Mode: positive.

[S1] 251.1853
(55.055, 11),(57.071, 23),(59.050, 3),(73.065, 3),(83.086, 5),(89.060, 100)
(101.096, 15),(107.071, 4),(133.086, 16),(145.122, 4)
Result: [M+H]+ of Tetraethyleneglycol monobutyl ether (C12H26O5); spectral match. C(CC)COCCOCCOCCOCCO. RT = 287 s.
Assigned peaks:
- m/z 55.055 C4H7+
- m/z 57.071 C4H9+
- m/z 59.050 C3H7O+
- m/z 73.065 C4H9O+
- m/z 83.086 C6H11+
- m/z 89.060 C4H9O2+
- m/z 101.096 C6H13O+
- m/z 107.071 C4H11O3+
- m/z 133.086 C6H13O3+
- m/z 145.122 C8H17O2+

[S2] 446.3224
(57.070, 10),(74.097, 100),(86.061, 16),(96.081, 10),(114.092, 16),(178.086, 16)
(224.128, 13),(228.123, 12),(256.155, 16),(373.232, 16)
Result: Composition C22H44N3O6+; not identified further. This ion alone may not settle the call. RT = 294 s.
Assigned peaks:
- m/z 57.070 C4H9+
- m/z 74.097 C4H12N+
- m/z 86.061 C4H8NO+
- m/z 96.081 C6H10N+
- m/z 114.092 C6H12NO+
- m/z 224.128 C12H18NO3+
- m/z 228.123 C11H18NO4+
- m/z 256.155 C13H22NO4+

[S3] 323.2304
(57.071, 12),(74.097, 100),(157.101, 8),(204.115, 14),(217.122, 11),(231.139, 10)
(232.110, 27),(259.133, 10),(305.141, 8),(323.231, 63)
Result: Ion C16H32N2NaO3+, likely [M+Na]+ of C16H32N2O3; structure open. This ion alone may not settle the call. RT = 295 s.
Assigned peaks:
- m/z 57.071 C4H9+
- m/z 74.097 C4H12N+
- m/z 157.101 C12H13+
- m/z 323.231 precursor

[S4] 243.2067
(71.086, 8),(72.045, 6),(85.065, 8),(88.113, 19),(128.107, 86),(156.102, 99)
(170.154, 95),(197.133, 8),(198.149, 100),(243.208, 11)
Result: Ion C13H27N2O2+, likely [M+H]+ of C13H26N2O2; structure open. Class: Fatty Acyls. RT = 299 s.
Assigned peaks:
- m/z 71.086 C5H11+
- m/z 72.045 C3H6NO+
- m/z 85.065 C5H9O+
- m/z 88.113 C5H14N+
- m/z 128.107 C7H14NO+
- m/z 156.102 C8H14NO2+ (loss of C5H13N)
- m/z 170.154 C10H20NO+ (loss of C3H7NO)
- m/z 198.149 C11H20NO2+ (loss of C2H7N)
- m/z 243.208 precursor

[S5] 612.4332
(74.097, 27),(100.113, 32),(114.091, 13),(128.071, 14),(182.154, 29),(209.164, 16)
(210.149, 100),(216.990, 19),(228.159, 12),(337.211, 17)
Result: Ion C31H58N5O7+, likely [M+H]+ of C31H57N5O7; structure open. Class: Fatty Acyls. RT = 300 s.
Assigned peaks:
- m/z 74.097 C4H12N+
- m/z 100.113 C6H14N+
- m/z 114.091 C6H12NO+
- m/z 128.071 C6H10NO2+
- m/z 182.154 C11H20NO+
- m/z 209.164 C10H19N5+•
- m/z 210.149 C12H20NO2+

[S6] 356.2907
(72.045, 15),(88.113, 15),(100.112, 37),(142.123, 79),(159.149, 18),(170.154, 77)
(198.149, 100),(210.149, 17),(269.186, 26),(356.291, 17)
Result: Ion C19H38N3O3+, likely [M+H]+ of C19H37N3O3; structure open. RT = 326 s.
Assigned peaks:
- m/z 72.045 C3H6NO+
- m/z 88.113 C5H14N+
- m/z 100.112 C6H14N+
- m/z 142.123 C8H16NO+
- m/z 159.149 C8H19N2O+
- m/z 170.154 C10H20NO+
- m/z 198.149 C11H20NO2+
- m/z 210.149 C12H20NO2+
- m/z 269.186 C14H25N2O3+ (loss of C5H13N)
- m/z 356.291 precursor

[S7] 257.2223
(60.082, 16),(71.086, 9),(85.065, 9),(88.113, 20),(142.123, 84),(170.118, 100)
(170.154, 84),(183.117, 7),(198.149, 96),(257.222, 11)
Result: Ion C14H29N2O2+, likely [M+H]+ of C14H28N2O2; structure open. RT = 344 s.
Assigned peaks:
- m/z 60.082 C3H10N+
- m/z 71.086 C5H11+
- m/z 85.065 C5H9O+
- m/z 88.113 C5H14N+
- m/z 142.123 C8H16NO+
- m/z 170.118 C9H16NO2+ (loss of C5H13N)
- m/z 170.154 C10H20NO+ (loss of C4H9NO)
- m/z 198.149 C11H20NO2+ (loss of C3H9N)
- m/z 257.222 precursor

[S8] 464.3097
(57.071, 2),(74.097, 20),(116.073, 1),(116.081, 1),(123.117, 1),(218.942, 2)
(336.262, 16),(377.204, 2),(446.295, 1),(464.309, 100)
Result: Ion C23H43N3NaO5+, likely [M+Na]+ of C23H43N3O5; structure open. This ion alone may not settle the call. RT = 347 s.
Assigned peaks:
- m/z 57.071 C4H9+
- m/z 74.097 C4H12N+
- m/z 116.081 C4H10N3O+
- m/z 336.262 C17H35N3NaO2+
- m/z 464.309 precursor

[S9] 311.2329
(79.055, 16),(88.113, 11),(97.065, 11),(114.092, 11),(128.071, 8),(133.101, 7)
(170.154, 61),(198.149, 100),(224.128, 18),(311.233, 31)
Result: Composition C17H31N2O3+; not identified further. RT = 348 s.
Assigned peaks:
- m/z 79.055 C6H7+
- m/z 88.113 C5H14N+
- m/z 97.065 C6H9O+
- m/z 114.092 C6H12NO+
- m/z 128.071 C6H10NO2+
- m/z 133.101 C10H13+
- m/z 170.154 C10H20NO+
- m/z 198.149 C11H20NO2+
- m/z 224.128 C12H18NO3+ (loss of C5H13N)
- m/z 311.233 precursor

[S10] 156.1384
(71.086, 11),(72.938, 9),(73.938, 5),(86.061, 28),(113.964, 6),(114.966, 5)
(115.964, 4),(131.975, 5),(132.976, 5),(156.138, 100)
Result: Composition C9H18NO+; not identified further. RT = 349 s.
Assigned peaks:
- m/z 71.086 C5H11+ (loss of C4H7NO)
- m/z 86.061 C4H8NO+ (loss of C5H10)
- m/z 156.138 precursor

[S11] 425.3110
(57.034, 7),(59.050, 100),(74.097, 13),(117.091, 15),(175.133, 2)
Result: [M+H]+ of C21H44O8: PPG (7), CC(O)COC(C)COC(C)COC(C)COC(C)COC(C)COC(C)CO. Class: Organooxygen compounds. RT = 370 s.
Assigned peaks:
- m/z 57.034 C3H5O+
- m/z 59.050 C3H7O+
- m/z 117.091 C6H13O2+
Ranked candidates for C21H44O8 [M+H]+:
- PPG (7), CC(O)COC(C)COC(C)COC(C)COC(C)COC(C)COC(C)CO, p=0.96
- none of these, p=0.04

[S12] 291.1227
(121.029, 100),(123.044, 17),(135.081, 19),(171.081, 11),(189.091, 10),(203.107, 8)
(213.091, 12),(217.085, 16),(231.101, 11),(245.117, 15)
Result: Ion C16H19O5+, likely [M+H]+ of C16H18O5; structure open. RT = 372 s.
Assigned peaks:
- m/z 121.029 C7H5O2+
- m/z 123.044 C7H7O2+
- m/z 135.081 C9H11O+
- m/z 171.081 C12H11O+
- m/z 189.091 C12H13O2+
- m/z 203.107 C13H15O2+ (loss of C3H4O3)
- m/z 213.091 C14H13O2+ (loss of C2H6O3)

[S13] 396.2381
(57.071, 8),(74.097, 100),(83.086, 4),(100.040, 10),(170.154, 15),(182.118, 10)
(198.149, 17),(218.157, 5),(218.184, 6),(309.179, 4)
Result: Composition C21H34NO6+; not identified further. This ion alone may not settle the call. RT = 374 s.
Assigned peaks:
- m/z 57.071 C4H9+
- m/z 74.097 C4H12N+
- m/z 83.086 C6H11+
- m/z 100.040 C4H6NO2+
- m/z 170.154 C10H20NO+
- m/z 182.118 C10H16NO2+
- m/z 198.149 C11H20NO2+

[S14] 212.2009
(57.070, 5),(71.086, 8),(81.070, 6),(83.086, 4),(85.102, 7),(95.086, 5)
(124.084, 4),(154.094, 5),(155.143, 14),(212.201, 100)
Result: Composition C13H26NO+; not identified further. RT = 379 s.
Assigned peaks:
- m/z 57.070 C4H9+
- m/z 71.086 C5H11+
- m/z 81.070 C6H9+
- m/z 83.086 C6H11+
- m/z 85.102 C6H13+
- m/z 95.086 C7H11+
- m/z 155.143 C10H19O+ (loss of C3H7N)
- m/z 212.201 precursor

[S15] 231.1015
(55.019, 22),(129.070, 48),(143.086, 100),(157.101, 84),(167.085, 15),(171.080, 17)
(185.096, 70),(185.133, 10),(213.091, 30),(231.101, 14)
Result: Composition C14H15O3+; not identified further. RT = 390 s.
Assigned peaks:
- m/z 55.019 C3H3O+
- m/z 129.070 C10H9+
- m/z 143.086 C11H11+ (loss of C3H4O3)
- m/z 157.101 C12H13+ (loss of C2H2O3)
- m/z 167.085 C13H11+ (loss of CH2O2 + H2O)
- m/z 171.080 C12H11O+ (loss of C2H4O2)
- m/z 185.096 C13H13O+ (loss of CH2O2)
- m/z 213.091 C14H13O2+ (loss of H2O)
- m/z 231.101 precursor

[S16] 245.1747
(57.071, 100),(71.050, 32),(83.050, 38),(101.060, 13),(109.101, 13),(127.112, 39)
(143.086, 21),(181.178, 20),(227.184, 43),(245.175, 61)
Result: Composition C13H25O4+; not identified further. RT = 405 s.
Assigned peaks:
- m/z 57.071 C4H9+
- m/z 71.050 C4H7O+
- m/z 83.050 C5H7O+
- m/z 101.060 C5H9O2+
- m/z 109.101 C8H13+
- m/z 127.112 C8H15O+
- m/z 143.086 C11H11+
- m/z 245.175 precursor

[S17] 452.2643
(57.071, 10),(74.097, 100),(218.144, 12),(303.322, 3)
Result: No confident match or formula. RT = 406 s

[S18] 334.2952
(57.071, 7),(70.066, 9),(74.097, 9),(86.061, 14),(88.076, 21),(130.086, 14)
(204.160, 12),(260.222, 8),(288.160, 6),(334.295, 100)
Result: Ion C18H40NO4+, likely [M+H]+ of C18H39NO4; structure open. RT = 412 s.
Assigned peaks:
- m/z 57.071 C4H9+
- m/z 70.066 C4H8N+
- m/z 74.097 C4H12N+
- m/z 86.061 C4H8NO+
- m/z 88.076 C4H10NO+
- m/z 130.086 C6H12NO2+
- m/z 204.160 C10H22NO3+
- m/z 260.222 C14H30NO3+ (loss of C4H10O)
- m/z 334.295 precursor

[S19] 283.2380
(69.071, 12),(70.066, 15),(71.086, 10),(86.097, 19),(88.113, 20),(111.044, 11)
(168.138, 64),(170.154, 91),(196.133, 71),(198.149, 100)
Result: Composition C16H31N2O2+; not identified further. RT = 415 s.
Assigned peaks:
- m/z 69.071 C5H9+
- m/z 70.066 C4H8N+
- m/z 71.086 C5H11+
- m/z 86.097 C5H12N+
- m/z 88.113 C5H14N+
- m/z 111.044 C6H7O2+
- m/z 168.138 C10H18NO+
- m/z 170.154 C10H20NO+
- m/z 196.133 C11H18NO2+ (loss of C5H13N)
- m/z 198.149 C11H20NO2+ (loss of C5H11N)

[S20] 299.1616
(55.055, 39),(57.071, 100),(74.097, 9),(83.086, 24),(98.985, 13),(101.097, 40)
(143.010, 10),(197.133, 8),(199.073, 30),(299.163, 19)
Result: [M+H]+ of C12H27O6P: Bis(2-butoxyethyl) hydrogen phosphate, CCCCOCCOP(=O)(O)OCCOCCCC, or an isomer much like it. Class: Organic phosphoric acids and derivatives. RT = 423 s.
Assigned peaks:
- m/z 55.055 C4H7+
- m/z 57.071 C4H9+
- m/z 83.086 C6H11+
- m/z 98.985 H4O4P+
- m/z 101.097 C6H13O+
- m/z 143.010 C2H8O5P+
- m/z 199.073 C6H16O5P+
- m/z 299.163 precursor
Ranked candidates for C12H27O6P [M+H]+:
- Bis(2-butoxyethyl) hydrogen phosphate, CCCCOCCOP(=O)(O)OCCOCCCC, p=0.46
- none of these, p=0.54

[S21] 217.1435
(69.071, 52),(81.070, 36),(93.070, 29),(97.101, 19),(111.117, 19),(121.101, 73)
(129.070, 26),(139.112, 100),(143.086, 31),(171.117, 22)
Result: [M+H]+ of C11H20O4. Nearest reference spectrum 10-Methoxy-10-oxodecanoic acid, COC(=O)CCCCCCCCC(=O)O; the fit is partial, so an isomer is as likely. Compound class: Organic acids and derivatives > Hydroxy acids and derivatives. RT = 442 s.
Assigned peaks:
- m/z 69.071 C5H9+
- m/z 81.070 C6H9+
- m/z 93.070 C7H9+
- m/z 97.101 C7H13+
- m/z 111.117 C8H15+
- m/z 121.101 C9H13+ (loss of C2H8O4)
- m/z 139.112 C9H15O+ (loss of C2H6O3)

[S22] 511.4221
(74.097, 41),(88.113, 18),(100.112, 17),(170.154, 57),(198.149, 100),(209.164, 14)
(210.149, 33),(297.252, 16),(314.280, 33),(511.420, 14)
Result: Ion C28H55N4O4+, likely [M+H]+ of C28H54N4O4; structure open. RT = 448 s.
Assigned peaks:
- m/z 74.097 C4H12N+
- m/z 88.113 C5H14N+
- m/z 100.112 C6H14N+
- m/z 170.154 C10H20NO+
- m/z 198.149 C11H20NO2+
- m/z 210.149 C12H20NO2+
- m/z 511.420 precursor
Ranked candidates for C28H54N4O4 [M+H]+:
- CCCCCNC(=O)CCCCC(=O)NCCCCCCNC(=O)CCCCC(=O)NCCCCC (in silico), p=0.17
- none of these, p=0.83

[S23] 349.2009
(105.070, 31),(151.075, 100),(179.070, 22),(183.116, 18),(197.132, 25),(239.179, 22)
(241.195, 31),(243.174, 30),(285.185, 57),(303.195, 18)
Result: Ion C20H29O5+, likely [M+H]+ of C20H28O5; structure open. RT = 454 s.
Assigned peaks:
- m/z 105.070 C8H9+
- m/z 151.075 C9H11O2+
- m/z 179.070 C10H11O3+
- m/z 183.116 C14H15+
- m/z 197.132 C15H17+
- m/z 239.179 C18H23+
- m/z 241.195 C18H25+
- m/z 243.174 C17H23O+
- m/z 285.185 C19H25O2+ (loss of CH2O2 + H2O)

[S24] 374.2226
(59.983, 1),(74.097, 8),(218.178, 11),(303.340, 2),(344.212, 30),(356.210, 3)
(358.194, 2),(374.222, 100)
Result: Best ion formula, uncertain: C24H28N3O+. RT = 462 s.
Assigned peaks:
- m/z 74.097 C4H12N+
- m/z 218.178 C14H22N2+•
- m/z 344.212 C23H26N3+ (loss of CH2O)
- m/z 374.222 precursor
Ranked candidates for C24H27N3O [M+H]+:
- CCc1cccc(Nc2c(-c3ccncc3)[nH]c3c2C(C=O)CC(C)(C)C3)c1, p=0.08
- CCc1ccc(Nc2c(-c3ccncc3)[nH]c3c2C(C=O)CC(C)(C)C3)cc1, p=0.05
- CCc1ccccc1Nc1c(-c2ccncc2)[nH]c2c1C(C=O)CC(C)(C)C2, p=0.04
- none of these, p=0.83

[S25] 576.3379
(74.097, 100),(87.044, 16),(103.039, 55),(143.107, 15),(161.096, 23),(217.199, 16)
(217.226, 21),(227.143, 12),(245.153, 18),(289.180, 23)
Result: Composition C28H50NO11+; not identified further. RT = 470 s.
Assigned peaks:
- m/z 87.044 C4H7O2+
- m/z 103.039 C4H7O3+
- m/z 143.107 C8H15O2+
- m/z 161.096 C11H13O+
- m/z 227.143 C16H19O+

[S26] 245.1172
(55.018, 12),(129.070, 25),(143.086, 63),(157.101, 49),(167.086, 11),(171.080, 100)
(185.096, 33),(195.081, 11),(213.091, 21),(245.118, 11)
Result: Composition C15H17O3+; not identified further. RT = 471 s.
Assigned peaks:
- m/z 55.018 C3H3O+
- m/z 129.070 C10H9+
- m/z 143.086 C11H11+
- m/z 157.101 C12H13+ (loss of C3H4O3)
- m/z 167.086 C13H11+ (loss of C2H6O3)
- m/z 171.080 C12H11O+ (loss of C3H6O2)
- m/z 185.096 C13H13O+ (loss of C2H4O2)
- m/z 195.081 C14H11O+ (loss of CH6O2)
- m/z 213.091 C14H13O2+ (loss of CH4O)
- m/z 245.118 precursor

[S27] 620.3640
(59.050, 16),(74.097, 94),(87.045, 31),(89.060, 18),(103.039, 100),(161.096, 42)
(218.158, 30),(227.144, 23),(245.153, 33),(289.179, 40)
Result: Composition C30H54NO12+; not identified further. RT = 472 s.
Assigned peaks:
- m/z 59.050 C3H7O+
- m/z 87.045 C4H7O2+
- m/z 89.060 C4H9O2+
- m/z 103.039 C4H7O3+
- m/z 161.096 C11H13O+
- m/z 227.144 C16H19O+
- m/z 245.153 C16H21O2+

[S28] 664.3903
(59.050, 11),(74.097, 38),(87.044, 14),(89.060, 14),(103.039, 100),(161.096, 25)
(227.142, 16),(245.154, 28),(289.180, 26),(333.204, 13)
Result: Composition C32H58NO13+; not identified further. RT = 474 s.
Assigned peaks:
- m/z 59.050 C3H7O+
- m/z 87.044 C4H7O2+
- m/z 89.060 C4H9O2+
- m/z 103.039 C4H7O3+
- m/z 161.096 C11H13O+
- m/z 245.154 C16H21O2+
- m/z 289.180 C18H25O3+

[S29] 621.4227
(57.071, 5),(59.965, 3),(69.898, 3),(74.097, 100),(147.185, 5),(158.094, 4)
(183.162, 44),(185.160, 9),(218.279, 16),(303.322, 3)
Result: Unknown. RT = 476 s

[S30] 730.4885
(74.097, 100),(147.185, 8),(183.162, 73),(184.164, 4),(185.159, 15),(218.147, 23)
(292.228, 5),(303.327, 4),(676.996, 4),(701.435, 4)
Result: No confident match or formula. RT = 480 s

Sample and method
Source given for the study: environmental samples
MS platform: Q Exactive
This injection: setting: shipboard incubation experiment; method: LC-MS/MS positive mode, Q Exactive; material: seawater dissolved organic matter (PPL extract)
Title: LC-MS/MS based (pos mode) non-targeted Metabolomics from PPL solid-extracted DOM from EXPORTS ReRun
